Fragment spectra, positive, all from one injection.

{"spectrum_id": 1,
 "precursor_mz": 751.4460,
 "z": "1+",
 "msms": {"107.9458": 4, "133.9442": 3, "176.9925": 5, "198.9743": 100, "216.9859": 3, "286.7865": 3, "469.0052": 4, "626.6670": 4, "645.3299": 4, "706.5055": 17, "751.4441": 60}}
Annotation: No annotation. Elutes at 7.0 min.

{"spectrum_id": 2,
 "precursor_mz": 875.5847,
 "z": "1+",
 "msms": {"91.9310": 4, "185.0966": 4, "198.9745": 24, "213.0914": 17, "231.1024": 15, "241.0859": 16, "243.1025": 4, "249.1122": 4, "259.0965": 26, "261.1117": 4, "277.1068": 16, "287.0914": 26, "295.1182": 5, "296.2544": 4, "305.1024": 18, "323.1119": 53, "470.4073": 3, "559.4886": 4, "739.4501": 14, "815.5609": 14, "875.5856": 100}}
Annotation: No confident match or formula. Elutes at 7.1 min.

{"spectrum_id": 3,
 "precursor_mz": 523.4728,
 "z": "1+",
 "msms": {"81.0702": [30, "C6H9+"], "83.0857": [24, "C6H11+"], "85.1015": [19, "C6H13+"], "95.0855": [51, "C7H11+"], "97.1013": [29, "C7H13+"], "109.1013": [30, "C8H13+"], "123.1170": [10, "C9H15+"], "137.1333": [7, "C10H17+"], "310.9828": 5, "447.3495": 6, "453.3994": 6, "457.3058": 5, "479.0001": 5, "523.4758": [100, "precursor"]}}
Annotation: Ion formula probably C33H63O4+. Confidence 0.66. Elutes at 7.1 min.

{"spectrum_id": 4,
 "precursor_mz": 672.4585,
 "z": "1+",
 "msms": {"81.0702": [7, "C6H9+"], "83.0859": [6, "C6H11+"], "95.0856": [10, "C7H11+"], "97.1014": [7, "C7H13+"], "109.1013": [7, "C8H13+"], "120.9663": 80, "123.1169": [7, "C9H15+"], "145.9973": 3, "164.0085": [100, "C2H8NNaO4P+"], "182.0189": 2, "509.4571": 36, "531.4385": [37, "C32H60NaO4+"], "629.4172": [25, "C32H63NaO8P+ (C2H5N lost)"], "672.4574": [26, "precursor"]}}
Annotation: Lipid PE 29:0 (C34H68NO8P, [M+Na]+); chains and positions are not fixed. Confidence 0.99. Elutes at 7.1 min.

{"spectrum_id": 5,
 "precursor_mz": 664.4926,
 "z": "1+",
 "msms": {"81.0701": [21, "C6H9+"], "83.0815": 2, "83.0857": [16, "C6H11+"], "85.1013": [11, "C6H13+"], "91.9252": 3, "95.0855": [30, "C7H11+"], "97.1013": [15, "C7H13+"], "109.1012": [19, "C8H13+"], "111.1167": 4, "123.1171": [13, "C9H15+"], "137.1322": 3, "148.9292": 3, "240.9937": 2, "523.4731": [100, "C33H63O4+"], "619.7599": 3}}
Annotation: Level 3: PE 30:0 | C35H70NO8P | [M+H]+. Elutes at 7.1 min.

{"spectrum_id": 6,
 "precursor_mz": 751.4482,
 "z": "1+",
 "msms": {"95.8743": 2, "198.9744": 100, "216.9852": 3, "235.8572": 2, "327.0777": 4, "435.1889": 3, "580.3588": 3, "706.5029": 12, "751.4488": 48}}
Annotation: No annotation. Elutes at 7.1 min.

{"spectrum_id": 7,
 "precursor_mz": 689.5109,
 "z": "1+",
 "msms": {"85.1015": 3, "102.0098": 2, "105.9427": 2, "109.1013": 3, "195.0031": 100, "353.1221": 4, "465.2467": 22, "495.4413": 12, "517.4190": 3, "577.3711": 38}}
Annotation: Unassigned. Elutes at 7.1 min.

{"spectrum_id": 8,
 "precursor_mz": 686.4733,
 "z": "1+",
 "msms": {"81.0702": 3, "83.0858": [8, "C6H11+"], "95.0857": [8, "C7H11+"], "97.1011": 3, "109.1013": 4, "120.9662": 75, "145.9979": 3, "164.0085": [100, "C2H8NNaO4P+"], "208.1852": 2, "523.4724": 32, "545.4545": [32, "C33H62NaO4+"], "643.4288": [25, "C33H65NaO8P+ (C2H5N lost)"], "686.4746": [30, "precursor"]}}
Annotation: C35H70NNaO8P+; most likely C35H70NO8P as [M+Na]+. No structure assigned. Confidence 0.95. Elutes at 7.1 min.

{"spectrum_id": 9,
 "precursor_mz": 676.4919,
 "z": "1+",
 "msms": {"81.0700": [15, "C6H9+"], "83.0857": [8, "C6H11+"], "93.0707": 2, "95.0856": [17, "C7H11+"], "97.1015": [8, "C7H13+"], "109.1015": [10, "C8H13+"], "111.1174": 2, "121.1014": 2, "123.1166": 3, "135.1169": 2, "137.1326": 3, "149.1335": 2, "237.2227": 3, "268.2634": 3, "299.2589": 3, "535.4719": [100, "C34H63O4+"]}}
Annotation: [M+H]+ of PE 31:1, C36H70NO8P (rule-based lipid annotation). Sum composition; the individual chains are not resolved. Elutes at 7.1 min.

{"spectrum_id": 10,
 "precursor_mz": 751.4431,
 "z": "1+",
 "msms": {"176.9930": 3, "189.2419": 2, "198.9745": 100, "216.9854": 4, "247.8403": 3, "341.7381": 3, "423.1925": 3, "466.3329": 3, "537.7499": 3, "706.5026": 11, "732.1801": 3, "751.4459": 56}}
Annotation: No annotation. Elutes at 7.1 min.

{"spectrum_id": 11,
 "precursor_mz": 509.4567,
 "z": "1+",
 "msms": {"79.0670": 3, "81.0702": [40, "C6H9+"], "83.0857": [22, "C6H11+"], "85.1014": [15, "C6H13+"], "87.9770": 3, "95.0855": [44, "C7H11+"], "97.1012": [30, "C7H13+"], "109.1013": [41, "C8H13+"], "123.1168": [17, "C9H15+"], "176.1111": 4, "381.1220": 4, "444.2544": 4, "509.4570": [100, "precursor"]}}
Annotation: Ion formula probably C32H61O4+. Possibly formed in the source. Confidence 0.81. Elutes at 7.1 min.

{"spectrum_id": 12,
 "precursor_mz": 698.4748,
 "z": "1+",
 "msms": {"81.0702": [13, "C6H9+"], "83.0857": 4, "95.0859": [16, "C7H11+"], "109.1016": [4, "C8H13+"], "120.9662": 83, "121.1011": 3, "131.9213": 4, "151.8604": 3, "164.0087": [100, "C2H8NNaO4P+"], "234.1525": 3, "234.1779": 3, "285.8436": 3, "307.0051": 3, "470.3472": 3, "535.4719": 23, "557.4555": [37, "C34H62NaO4+"], "655.4265": 15, "698.4734": [24, "precursor"]}}
Annotation: C36H70NNaO8P+; most likely C36H70NO8P as [M+Na]+. No structure assigned. Class: Glycerophospholipids. Confidence 0.97. Elutes at 7.2 min.

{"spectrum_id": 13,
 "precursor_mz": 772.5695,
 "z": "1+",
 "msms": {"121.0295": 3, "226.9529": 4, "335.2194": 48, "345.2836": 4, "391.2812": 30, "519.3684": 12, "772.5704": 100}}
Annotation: No annotation. Elutes at 7.2 min.

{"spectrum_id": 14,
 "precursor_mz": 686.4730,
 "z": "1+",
 "msms": {"81.0701": [6, "C6H9+"], "83.0858": [4, "C6H11+"], "85.1015": 3, "95.0857": [11, "C7H11+"], "98.8571": 2, "101.9766": 2, "109.1015": [5, "C8H13+"], "120.9662": 70, "123.1169": 3, "126.0748": 2, "145.9975": 3, "164.0086": [100, "C2H8NNaO4P+"], "332.2210": 3, "523.4741": [31, "C33H63O4+"], "545.4541": [40, "C33H62NaO4+"], "604.1335": 3, "643.4362": 24, "655.1255": 3, "686.4728": [37, "precursor"]}}
Annotation: C35H70NNaO8P+; most likely C35H70NO8P as [M+Na]+. No structure assigned. Confidence 0.95. Elutes at 7.0 min.

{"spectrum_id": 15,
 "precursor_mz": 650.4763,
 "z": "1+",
 "msms": {"81.0702": [11, "C6H9+"], "83.0858": [11, "C6H11+"], "85.1015": [6, "C6H13+"], "95.0855": [17, "C7H11+"], "97.1013": [11, "C7H13+"], "109.1013": [15, "C8H13+"], "123.1170": [7, "C9H15+"], "240.2308": 2, "282.3159": [7, "C19H40N+"], "509.4570": [100, "C32H61O4+"]}}
Annotation: Fragments are those of a phosphatidylethanolamine. Mass fits PE 29:0, C34H68NO8P, as [M+H]+. Sum composition; the individual chains are not resolved. Elutes at 7.1 min.

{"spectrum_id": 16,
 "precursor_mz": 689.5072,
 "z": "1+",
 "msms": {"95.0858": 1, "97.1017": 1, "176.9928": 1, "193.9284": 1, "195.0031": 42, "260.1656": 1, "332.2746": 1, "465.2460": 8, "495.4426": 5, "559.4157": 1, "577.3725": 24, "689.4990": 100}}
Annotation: No annotation. Elutes at 7.1 min.

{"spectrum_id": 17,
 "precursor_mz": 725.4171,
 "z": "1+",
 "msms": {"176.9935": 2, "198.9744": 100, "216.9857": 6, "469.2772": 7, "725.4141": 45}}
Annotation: Not annotated. Elutes at 7.0 min.

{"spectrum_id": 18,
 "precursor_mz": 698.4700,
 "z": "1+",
 "msms": {"81.0703": [11, "C6H9+"], "83.0854": [5, "C6H11+"], "95.0855": [7, "C7H11+"], "103.0065": 3, "120.9662": 91, "123.1171": [5, "C9H15+"], "164.0085": [100, "C2H8NNaO4P+"], "253.7977": 3, "370.8681": 3, "401.2061": [4, "C18H35NaO6P+"], "535.4761": 31, "557.4551": [41, "C34H62NaO4+"], "655.4327": [27, "C34H65NaO8P+ (C2H5N lost)"], "698.4724": [27, "precursor"]}}
Annotation: C36H70NNaO8P+; most likely C36H70NO8P as [M+Na]+. No structure assigned. Confidence 0.96. Elutes at 7.1 min.

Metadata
Sample origin: Bacillus subtilis
Acquired on: Q Exactive
Study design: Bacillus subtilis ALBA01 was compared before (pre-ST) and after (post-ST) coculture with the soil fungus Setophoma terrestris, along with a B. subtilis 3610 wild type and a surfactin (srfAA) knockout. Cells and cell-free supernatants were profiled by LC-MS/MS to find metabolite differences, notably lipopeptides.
Run details: medium: LB
Project: Bacilus subtilis fungus interaction II
